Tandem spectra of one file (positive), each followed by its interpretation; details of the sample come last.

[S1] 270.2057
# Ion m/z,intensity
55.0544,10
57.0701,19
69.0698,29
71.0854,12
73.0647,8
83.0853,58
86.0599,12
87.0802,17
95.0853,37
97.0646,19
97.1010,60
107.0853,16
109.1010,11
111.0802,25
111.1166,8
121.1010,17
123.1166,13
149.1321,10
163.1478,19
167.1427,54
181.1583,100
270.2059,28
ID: Composition C15H28NO3+; not identified further. RT = 5.8 min.
Peaks: 270.2059 = C15H28NO3+ (precursor); 181.1583 = C12H21O+ (loss of C3H7NO2); 167.1427 = C11H19O+; 163.1478 = C12H19+; 149.1321 = C11H17+; 111.1166 = C8H15+; 111.0802 = C7H11O+; 109.1010 = C8H13+; 107.0853 = C8H11+; 97.1010 = C7H13+; 97.0646 = C6H9O+; 95.0853 = C7H11+; 87.0802 = C5H11O+; 86.0599 = C4H8NO+; 83.0853 = C6H11+; 73.0647 = C4H9O+; 71.0854 = C5H11+; 69.0698 = C5H9+; 57.0701 = C4H9+; 55.0544 = C4H7+

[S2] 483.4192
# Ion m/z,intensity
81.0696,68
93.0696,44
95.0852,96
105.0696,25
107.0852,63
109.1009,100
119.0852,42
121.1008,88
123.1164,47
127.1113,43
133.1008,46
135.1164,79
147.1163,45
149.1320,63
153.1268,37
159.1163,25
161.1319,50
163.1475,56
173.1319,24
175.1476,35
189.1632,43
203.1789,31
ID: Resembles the [M+H-2H2O]+ spectrum of Protopanaxadiol (CC(C)=CCCC(C)(O)C1CCC2(C)C1C(O)CC1C3(C)CCC(O)C(C)(C)C3CCC12C, m/z 425.3778); the precursor differs by +C3H6O. 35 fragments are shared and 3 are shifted. That gives C33H55O2+. The scaffold is a hypothesis. RT = 5.8 min.
Peaks: 203.1789 = C15H23+; 189.1632 = C14H21+; 175.1476 = C13H19+; 173.1319 = C13H17+; 163.1475 = C12H19+; 161.1319 = C12H17+; 159.1163 = C12H15+; 153.1268 = C10H17O+; 149.1320 = C11H17+; 147.1163 = C11H15+; 135.1164 = C10H15+; 133.1008 = C10H13+; 127.1113 = C8H15O+; 119.0852 = C9H11+; 109.1009 = C8H13+; 107.0852 = C8H11+; 105.0696 = C8H9+; 95.0852 = C7H11+; 93.0696 = C7H9+; 81.0696 = C6H9+

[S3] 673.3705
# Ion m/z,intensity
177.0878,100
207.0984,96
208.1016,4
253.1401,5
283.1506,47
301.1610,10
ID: No annotation. RT = 5.8 min

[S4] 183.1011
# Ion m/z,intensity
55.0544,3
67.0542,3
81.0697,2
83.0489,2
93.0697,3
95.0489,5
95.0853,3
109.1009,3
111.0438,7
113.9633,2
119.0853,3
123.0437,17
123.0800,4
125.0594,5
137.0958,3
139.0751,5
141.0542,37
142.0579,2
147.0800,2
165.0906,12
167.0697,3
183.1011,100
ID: Composition C10H15O3+; not identified further. RT = 5.8 min.
Peaks: 183.1011 = C10H15O3+ (precursor); 167.0697 = C9H11O3+ (loss of CH4); 165.0906 = C10H13O2+ (loss of H2O); 147.0800 = C10H11O+ (loss of 2 H2O); 141.0542 = C7H9O3+ (loss of C3H6); 139.0751 = C8H11O2+ (loss of C2H4O); 137.0958 = C9H13O+ (loss of CH2O2); 125.0594 = C7H9O2+ (loss of C3H6O); 123.0800 = C8H11O+ (loss of C2H4O2); 123.0437 = C7H7O2+ (loss of C3H8O); 119.0853 = C9H11+ (loss of CH2O2 + H2O); 111.0438 = C6H7O2+ (loss of C4H8O); 109.1009 = C8H13+ (loss of C2H2O3); 95.0853 = C7H11+ (loss of C3H4O3); 95.0489 = C6H7O+ (loss of C4H8O2); 93.0697 = C7H9+ (loss of C3H6O3); 83.0489 = C5H7O+; 81.0697 = C6H9+; 67.0542 = C5H7+; 55.0544 = C4H7+

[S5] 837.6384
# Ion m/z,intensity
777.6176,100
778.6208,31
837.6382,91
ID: Unknown. RT = 5.8 min

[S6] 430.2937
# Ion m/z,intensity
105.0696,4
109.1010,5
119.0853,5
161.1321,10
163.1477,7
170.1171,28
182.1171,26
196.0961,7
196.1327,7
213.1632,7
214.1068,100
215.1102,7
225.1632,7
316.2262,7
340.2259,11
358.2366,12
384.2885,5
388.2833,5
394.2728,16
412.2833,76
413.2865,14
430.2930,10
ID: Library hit: CCC(C)c1c(O)c(C(=O)C2C3C(C)CC(C)CC3C=CC2C2(C)OC2C)c(O)n1C; C26H39NO4; [M+H]+. RT = 5.8 min.
Peaks: 430.2930 = C26H40NO4+ (precursor); 412.2833 = C26H38NO3+ (loss of H2O); 394.2728 = C26H36NO2+ (loss of 2 H2O); 388.2833 = C24H38NO3+ (loss of C2H2O); 384.2885 = C25H38NO2+ (loss of CH2O2); 358.2366 = C22H32NO3+ (*C1C=CC2CC(C)CC(C)C2C1C(=O)c1c(O)c(C(C)CC)n(C)c1O); 340.2259 = C22H30NO2+ (loss of C4H10O2); 316.2262 = C20H30NO2+; 225.1632 = C17H21+; 214.1068 = C10H16NO4+; 213.1632 = C16H21+; 196.1327 = C11H18NO2+; 196.0961 = C10H14NO3+ (*C(=O)c1c(O)c(C(C)CC)n(C)c1O); 182.1171 = C10H16NO2+; 170.1171 = C9H16NO2+ (*c1c(O)c(C(C)CC)n(C)c1O); 163.1477 = C12H19+; 161.1321 = C12H17+; 119.0853 = C9H11+; 109.1010 = C8H13+; 105.0696 = C8H9+

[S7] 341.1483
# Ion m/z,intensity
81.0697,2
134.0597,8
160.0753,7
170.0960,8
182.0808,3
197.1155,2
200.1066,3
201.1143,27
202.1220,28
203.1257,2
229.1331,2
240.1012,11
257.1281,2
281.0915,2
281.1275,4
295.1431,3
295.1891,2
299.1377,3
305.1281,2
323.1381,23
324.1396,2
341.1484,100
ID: Likely formula C19H20N2O4 ([M+H]+, ion C19H21N2O4+). RT = 5.9 min.
Peaks: 341.1484 = C19H21N2O4+ (precursor); 323.1381 = C19H19N2O3+ (loss of H2O); 305.1281 = C19H17N2O2+ (loss of 2 H2O); 299.1377 = C17H19N2O3+ (loss of C2H2O); 295.1431 = C18H19N2O2+ (loss of CH2O2); 281.1275 = C17H17N2O2+ (loss of C2H4O2); 281.0915 = C16H13N2O3+ (loss of C3H8O); 257.1281 = C15H17N2O2+ (loss of C4H4O2); 240.1012 = C15H14NO2+; 229.1331 = C14H17N2O+; 202.1220 = C13H16NO+; 201.1143 = C13H15NO+•; 200.1066 = C13H14NO+; 182.0808 = C9H12NO3+; 170.0960 = C12H12N+; 160.0753 = C10H10NO+; 134.0597 = C8H8NO+; 81.0697 = C6H9+
Ranked candidates for C19H20N2O4 [M+H]+: CC(=O)C1=C(O)C2C3C(=O)c4c(N)cccc4CC3C(C)(C)N2C1=O (in silico) 22%; something else 78%

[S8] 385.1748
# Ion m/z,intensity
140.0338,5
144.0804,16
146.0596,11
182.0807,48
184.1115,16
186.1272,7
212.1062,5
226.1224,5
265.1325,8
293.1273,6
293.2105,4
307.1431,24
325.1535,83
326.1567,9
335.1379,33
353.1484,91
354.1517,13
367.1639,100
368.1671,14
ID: Likely formula C21H24N2O5 ([M+H]+, ion C21H25N2O5+). RT = 5.9 min.
Peaks: 367.1639 = C21H23N2O4+ (loss of H2O); 353.1484 = C20H21N2O4+ (loss of CH4O); 335.1379 = C20H19N2O3+ (loss of CH6O2); 325.1535 = C19H21N2O3+ (loss of C2H4O2); 307.1431 = C19H19N2O2+ (loss of C2H6O3); 293.1273 = C18H17N2O2+ (loss of C3H8O3); 265.1325 = C17H17N2O+; 226.1224 = C15H16NO+; 212.1062 = C14H14NO+; 186.1272 = C13H16N+; 184.1115 = C13H14N+; 182.0807 = C9H12NO3+; 146.0596 = C9H8NO+; 144.0804 = C10H10N+; 140.0338 = C6H6NO3+

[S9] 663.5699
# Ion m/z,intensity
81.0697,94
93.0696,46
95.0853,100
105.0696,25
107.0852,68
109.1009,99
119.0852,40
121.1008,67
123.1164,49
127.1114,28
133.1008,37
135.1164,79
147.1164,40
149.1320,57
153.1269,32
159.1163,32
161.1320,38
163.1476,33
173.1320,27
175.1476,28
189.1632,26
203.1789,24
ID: Best ion formula, uncertain: C45H75O3+. RT = 5.9 min.
Peaks: 203.1789 = C15H23+; 189.1632 = C14H21+; 175.1476 = C13H19+; 173.1320 = C13H17+; 163.1476 = C12H19+; 161.1320 = C12H17+; 159.1163 = C12H15+; 153.1269 = C10H17O+; 149.1320 = C11H17+; 147.1164 = C11H15+; 135.1164 = C10H15+; 133.1008 = C10H13+; 127.1114 = C8H15O+; 119.0852 = C9H11+; 109.1009 = C8H13+; 107.0852 = C8H11+; 105.0696 = C8H9+; 95.0853 = C7H11+; 93.0696 = C7H9+; 81.0697 = C6H9+

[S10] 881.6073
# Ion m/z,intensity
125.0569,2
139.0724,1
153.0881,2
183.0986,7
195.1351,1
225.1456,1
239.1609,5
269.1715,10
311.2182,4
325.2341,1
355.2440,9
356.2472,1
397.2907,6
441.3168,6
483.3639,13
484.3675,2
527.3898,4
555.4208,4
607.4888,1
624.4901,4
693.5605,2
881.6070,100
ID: No confident match or formula. RT = 6.0 min

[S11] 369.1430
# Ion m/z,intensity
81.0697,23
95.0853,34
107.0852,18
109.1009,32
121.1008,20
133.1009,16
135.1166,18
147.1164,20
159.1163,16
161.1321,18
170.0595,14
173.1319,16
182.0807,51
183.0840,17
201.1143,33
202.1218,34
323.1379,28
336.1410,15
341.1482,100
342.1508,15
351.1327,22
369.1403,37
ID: Best ion formula, uncertain: C20H21N2O5+. RT = 6.0 min.
Peaks: 369.1403 = C20H21N2O5+ (precursor); 351.1327 = C20H19N2O4+ (loss of H2O); 341.1482 = C19H21N2O4+ (loss of CO); 323.1379 = C19H19N2O3+ (loss of CH2O2); 202.1218 = C13H16NO+; 201.1143 = C13H15NO+•; 182.0807 = C9H12NO3+; 173.1319 = C13H17+; 170.0595 = C11H8NO+; 161.1321 = C12H17+; 159.1163 = C12H15+; 147.1164 = C11H15+; 135.1166 = C10H15+; 133.1009 = C10H13+; 109.1009 = C8H13+; 107.0852 = C8H11+; 95.0853 = C7H11+; 81.0697 = C6H9+

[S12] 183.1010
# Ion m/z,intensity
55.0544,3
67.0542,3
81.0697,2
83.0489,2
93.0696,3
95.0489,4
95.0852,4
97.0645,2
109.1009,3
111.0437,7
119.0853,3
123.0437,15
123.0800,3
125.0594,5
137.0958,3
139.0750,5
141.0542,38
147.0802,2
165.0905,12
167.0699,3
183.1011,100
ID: Composition C10H15O3+; not identified further. RT = 6.0 min.
Peaks: 183.1011 = C10H15O3+ (precursor); 167.0699 = C9H11O3+ (loss of CH4); 165.0905 = C10H13O2+ (loss of H2O); 147.0802 = C10H11O+ (loss of 2 H2O); 141.0542 = C7H9O3+ (loss of C3H6); 139.0750 = C8H11O2+ (loss of C2H4O); 137.0958 = C9H13O+ (loss of CH2O2); 125.0594 = C7H9O2+ (loss of C3H6O); 123.0800 = C8H11O+ (loss of C2H4O2); 123.0437 = C7H7O2+ (loss of C3H8O); 119.0853 = C9H11+ (loss of CH2O2 + H2O); 111.0437 = C6H7O2+ (loss of C4H8O); 109.1009 = C8H13+ (loss of C2H2O3); 97.0645 = C6H9O+ (loss of C4H6O2); 95.0852 = C7H11+ (loss of C3H4O3); 95.0489 = C6H7O+ (loss of C4H8O2); 93.0696 = C7H9+ (loss of C3H6O3); 83.0489 = C5H7O+; 81.0697 = C6H9+; 67.0542 = C5H7+; 55.0544 = C4H7+

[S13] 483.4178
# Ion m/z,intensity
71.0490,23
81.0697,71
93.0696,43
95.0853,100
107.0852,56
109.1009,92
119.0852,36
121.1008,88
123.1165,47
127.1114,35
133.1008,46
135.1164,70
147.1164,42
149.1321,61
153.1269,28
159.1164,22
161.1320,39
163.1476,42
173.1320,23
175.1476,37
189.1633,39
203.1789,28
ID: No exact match. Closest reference: Protopanaxadiol, CC(C)=CCCC(C)(O)C1CCC2(C)C1C(O)CC1C3(C)CCC(O)C(C)(C)C3CCC12C ([M+H-2H2O]+ 425.3778), shifted by +58.0419 (+C3H6O). (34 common, 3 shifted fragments) That gives C33H55O2+. Treat the relationship as a lead only. RT = 6.0 min.
Peaks: 203.1789 = C15H23+; 189.1633 = C14H21+; 175.1476 = C13H19+; 173.1320 = C13H17+; 163.1476 = C12H19+; 161.1320 = C12H17+; 159.1164 = C12H15+; 153.1269 = C10H17O+; 149.1321 = C11H17+; 147.1164 = C11H15+; 135.1164 = C10H15+; 133.1008 = C10H13+; 127.1114 = C8H15O+; 119.0852 = C9H11+; 109.1009 = C8H13+; 107.0852 = C8H11+; 95.0853 = C7H11+; 93.0696 = C7H9+; 81.0697 = C6H9+

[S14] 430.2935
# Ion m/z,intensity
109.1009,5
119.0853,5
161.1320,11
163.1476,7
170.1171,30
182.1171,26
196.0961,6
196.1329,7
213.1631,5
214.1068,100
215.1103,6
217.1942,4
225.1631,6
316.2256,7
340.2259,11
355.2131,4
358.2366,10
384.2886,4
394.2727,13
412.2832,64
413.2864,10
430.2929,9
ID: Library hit: CCC(C)c1c(O)c(C(=O)C2C3C(C)CC(C)CC3C=CC2C2(C)OC2C)c(O)n1C; C26H39NO4; [M+H]+. RT = 6.0 min.
Peaks: 430.2929 = C26H40NO4+ (precursor); 412.2832 = C26H38NO3+ (loss of H2O); 394.2727 = C26H36NO2+ (loss of 2 H2O); 384.2886 = C25H38NO2+ (loss of CH2O2); 358.2366 = C22H32NO3+ (*C1C=CC2CC(C)CC(C)C2C1C(=O)c1c(O)c(C(C)CC)n(C)c1O); 340.2259 = C22H30NO2+ (loss of C4H10O2); 316.2256 = C20H30NO2+; 225.1631 = C17H21+; 217.1942 = C16H25+; 214.1068 = C10H16NO4+; 213.1631 = C16H21+; 196.1329 = C11H18NO2+; 196.0961 = C10H14NO3+ (*C(=O)c1c(O)c(C(C)CC)n(C)c1O); 182.1171 = C10H16NO2+; 170.1171 = C9H16NO2+ (*c1c(O)c(C(C)CC)n(C)c1O); 163.1476 = C12H19+; 161.1320 = C12H17+; 119.0853 = C9H11+; 109.1009 = C8H13+

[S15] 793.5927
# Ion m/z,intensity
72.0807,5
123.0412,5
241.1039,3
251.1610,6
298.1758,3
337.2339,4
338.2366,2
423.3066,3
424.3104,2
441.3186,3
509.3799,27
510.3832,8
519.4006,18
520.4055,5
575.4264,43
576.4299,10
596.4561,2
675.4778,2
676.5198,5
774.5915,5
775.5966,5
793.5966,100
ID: Unknown. RT = 6.0 min

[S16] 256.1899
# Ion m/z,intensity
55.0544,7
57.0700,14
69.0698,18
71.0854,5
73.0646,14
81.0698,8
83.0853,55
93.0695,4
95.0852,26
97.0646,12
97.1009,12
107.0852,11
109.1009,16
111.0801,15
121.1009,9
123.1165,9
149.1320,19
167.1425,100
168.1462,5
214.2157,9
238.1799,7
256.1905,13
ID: Composition C14H26NO3+; not identified further. RT = 6.1 min.
Peaks: 256.1905 = C14H26NO3+ (precursor); 238.1799 = C14H24NO2+ (loss of H2O); 167.1425 = C11H19O+ (loss of C3H7NO2); 149.1320 = C11H17+; 111.0801 = C7H11O+; 109.1009 = C8H13+; 107.0852 = C8H11+; 97.1009 = C7H13+; 97.0646 = C6H9O+; 95.0852 = C7H11+; 93.0695 = C7H9+; 83.0853 = C6H11+; 81.0698 = C6H9+; 73.0646 = C4H9O+; 71.0854 = C5H11+; 69.0698 = C5H9+; 57.0700 = C4H9+; 55.0544 = C4H7+

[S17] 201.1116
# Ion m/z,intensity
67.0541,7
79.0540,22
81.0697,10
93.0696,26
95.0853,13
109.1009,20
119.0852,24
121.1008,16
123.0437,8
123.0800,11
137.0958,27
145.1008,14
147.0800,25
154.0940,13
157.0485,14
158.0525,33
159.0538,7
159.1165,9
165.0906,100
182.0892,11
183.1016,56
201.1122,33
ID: Likely formula C10H16O4 ([M+H]+, ion C10H17O4+). RT = 6.1 min.
Peaks: 201.1122 = C10H17O4+ (precursor); 183.1016 = C10H15O3+ (loss of H2O); 165.0906 = C10H13O2+ (loss of 2 H2O); 157.0485 = C7H9O4+ (loss of C3H8); 147.0800 = C10H11O+ (loss of 3 H2O); 137.0958 = C9H13O+ (loss of CH2O2 + H2O); 123.0800 = C8H11O+ (loss of C2H6O3); 123.0437 = C7H7O2+ (loss of C3H10O2); 119.0852 = C9H11+ (loss of CH6O4); 109.1009 = C8H13+ (loss of C2H4O4); 95.0853 = C7H11+; 93.0696 = C7H9+; 81.0697 = C6H9+; 79.0540 = C6H7+; 67.0541 = C5H7+

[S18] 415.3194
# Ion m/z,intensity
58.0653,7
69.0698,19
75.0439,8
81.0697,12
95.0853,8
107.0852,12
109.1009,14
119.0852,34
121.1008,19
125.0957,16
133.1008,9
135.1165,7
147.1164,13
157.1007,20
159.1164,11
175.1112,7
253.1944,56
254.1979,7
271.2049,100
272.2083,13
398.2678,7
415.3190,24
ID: [M+H]+ of C27H42O3. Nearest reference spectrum diosgenin, CC1CCC2(OC1)OC1CC3C4CC=C5CC(O)CCC5(C)C4CCC3(C)C1C2C; the fit is partial, so an isomer is as likely. Belongs to Lipids and lipid-like molecules > Prenol lipids. RT = 6.1 min.
Peaks: 415.3190 = C27H43O3+ (precursor); 271.2049 = C19H27O+; 253.1944 = C19H25+; 175.1112 = C12H15O+; 159.1164 = C12H15+; 157.1007 = C12H13+; 147.1164 = C11H15+; 135.1165 = C10H15+; 133.1008 = C10H13+; 119.0852 = C9H11+; 109.1009 = C8H13+; 107.0852 = C8H11+; 95.0853 = C7H11+; 81.0697 = C6H9+

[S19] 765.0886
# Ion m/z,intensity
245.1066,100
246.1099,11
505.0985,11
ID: Not annotated. RT = 6.2 min

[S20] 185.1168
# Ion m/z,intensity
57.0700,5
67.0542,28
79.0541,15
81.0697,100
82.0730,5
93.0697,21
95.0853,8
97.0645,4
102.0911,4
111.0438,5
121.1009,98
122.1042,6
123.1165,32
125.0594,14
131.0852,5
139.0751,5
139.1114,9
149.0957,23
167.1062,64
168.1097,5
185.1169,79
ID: Likely formula C10H16O3 ([M+H]+, ion C10H17O3+). RT = 6.2 min.
Peaks: 185.1169 = C10H17O3+ (precursor); 167.1062 = C10H15O2+ (loss of H2O); 149.0957 = C10H13O+ (loss of 2 H2O); 139.1114 = C9H15O+ (loss of CH2O2); 139.0751 = C8H11O2+ (loss of C2H6O); 131.0852 = C10H11+ (loss of 3 H2O); 125.0594 = C7H9O2+ (loss of C3H8O); 111.0438 = C6H7O2+ (loss of C4H10O); 97.0645 = C6H9O+ (loss of C4H8O2); 95.0853 = C7H11+ (loss of C3H6O3); 93.0697 = C7H9+ (loss of C3H8O3); 81.0697 = C6H9+; 79.0541 = C6H7+; 67.0542 = C5H7+; 57.0700 = C4H9+

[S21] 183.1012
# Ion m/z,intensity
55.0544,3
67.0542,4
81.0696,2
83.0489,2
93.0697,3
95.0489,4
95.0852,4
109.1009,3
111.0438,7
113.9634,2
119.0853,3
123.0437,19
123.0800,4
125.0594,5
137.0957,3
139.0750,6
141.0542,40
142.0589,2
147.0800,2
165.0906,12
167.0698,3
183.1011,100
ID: Composition C10H15O3+; not identified further. RT = 6.2 min.
Peaks: 183.1011 = C10H15O3+ (precursor); 167.0698 = C9H11O3+ (loss of CH4); 165.0906 = C10H13O2+ (loss of H2O); 147.0800 = C10H11O+ (loss of 2 H2O); 141.0542 = C7H9O3+ (loss of C3H6); 139.0750 = C8H11O2+ (loss of C2H4O); 137.0957 = C9H13O+ (loss of CH2O2); 125.0594 = C7H9O2+ (loss of C3H6O); 123.0800 = C8H11O+ (loss of C2H4O2); 123.0437 = C7H7O2+ (loss of C3H8O); 119.0853 = C9H11+ (loss of CH2O2 + H2O); 111.0438 = C6H7O2+ (loss of C4H8O); 109.1009 = C8H13+ (loss of C2H2O3); 95.0852 = C7H11+ (loss of C3H4O3); 95.0489 = C6H7O+ (loss of C4H8O2); 93.0697 = C7H9+ (loss of C3H6O3); 83.0489 = C5H7O+; 81.0696 = C6H9+; 67.0542 = C5H7+; 55.0544 = C4H7+

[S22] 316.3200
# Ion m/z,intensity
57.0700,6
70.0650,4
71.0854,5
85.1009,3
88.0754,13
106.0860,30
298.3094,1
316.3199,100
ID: Composition C19H42NO2+; not identified further. RT = 6.2 min.
Peaks: 316.3199 = C19H42NO2+ (precursor); 298.3094 = C19H40NO+ (loss of H2O); 85.1009 = C6H13+; 71.0854 = C5H11+; 57.0700 = C4H9+

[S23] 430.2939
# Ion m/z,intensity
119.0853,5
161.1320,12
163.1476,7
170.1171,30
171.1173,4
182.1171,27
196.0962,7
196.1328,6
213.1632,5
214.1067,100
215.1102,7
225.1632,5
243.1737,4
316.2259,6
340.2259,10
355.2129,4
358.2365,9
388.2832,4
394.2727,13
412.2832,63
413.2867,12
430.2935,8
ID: C26H39NO4, [M+H]+, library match (level 2). SMILES CCC(C)c1c(O)c(C(=O)C2C3C(C)CC(C)CC3C=CC2C2(C)OC2C)c(O)n1C A positional isomer or stereoisomer could give the same spectrum. RT = 6.2 min.
Peaks: 430.2935 = C26H40NO4+ (precursor); 412.2832 = C26H38NO3+ (loss of H2O); 394.2727 = C26H36NO2+ (loss of 2 H2O); 388.2832 = C24H38NO3+ (loss of C2H2O); 358.2365 = C22H32NO3+ (*C1C=CC2CC(C)CC(C)C2C1C(=O)c1c(O)c(C(C)CC)n(C)c1O); 340.2259 = C22H30NO2+ (loss of C4H10O2); 316.2259 = C20H30NO2+; 243.1737 = C17H23O+; 225.1632 = C17H21+; 214.1067 = C10H16NO4+; 213.1632 = C16H21+; 196.1328 = C11H18NO2+; 196.0962 = C10H14NO3+ (*C(=O)c1c(O)c(C(C)CC)n(C)c1O); 182.1171 = C10H16NO2+; 171.1173 = C13H15+; 170.1171 = C9H16NO2+ (*c1c(O)c(C(C)CC)n(C)c1O); 163.1476 = C12H19+; 161.1320 = C12H17+; 119.0853 = C9H11+

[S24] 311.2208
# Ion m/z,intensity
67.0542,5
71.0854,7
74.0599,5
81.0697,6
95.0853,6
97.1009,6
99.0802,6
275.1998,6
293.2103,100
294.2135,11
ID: Likely formula C18H30O4 ([M+H]+, ion C18H31O4+). RT = 6.2 min.
Peaks: 293.2103 = C18H29O3+ (loss of H2O); 275.1998 = C18H27O2+ (loss of 2 H2O); 99.0802 = C6H11O+; 97.1009 = C7H13+; 95.0853 = C7H11+; 81.0697 = C6H9+; 71.0854 = C5H11+; 67.0542 = C5H7+

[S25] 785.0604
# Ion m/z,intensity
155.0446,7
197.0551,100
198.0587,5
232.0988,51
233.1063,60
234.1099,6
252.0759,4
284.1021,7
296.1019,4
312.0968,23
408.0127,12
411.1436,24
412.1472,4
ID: Unknown. RT = 6.2 min

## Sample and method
Sample origin: Alternaria
MS platform: Q Exactive
Study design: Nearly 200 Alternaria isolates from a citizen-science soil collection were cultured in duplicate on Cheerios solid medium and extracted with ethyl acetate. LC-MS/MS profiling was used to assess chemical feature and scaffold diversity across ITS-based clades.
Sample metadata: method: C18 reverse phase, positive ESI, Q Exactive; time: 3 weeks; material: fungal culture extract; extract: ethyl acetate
Data set: Chemical and Genetic Fungal Diversity
Accession: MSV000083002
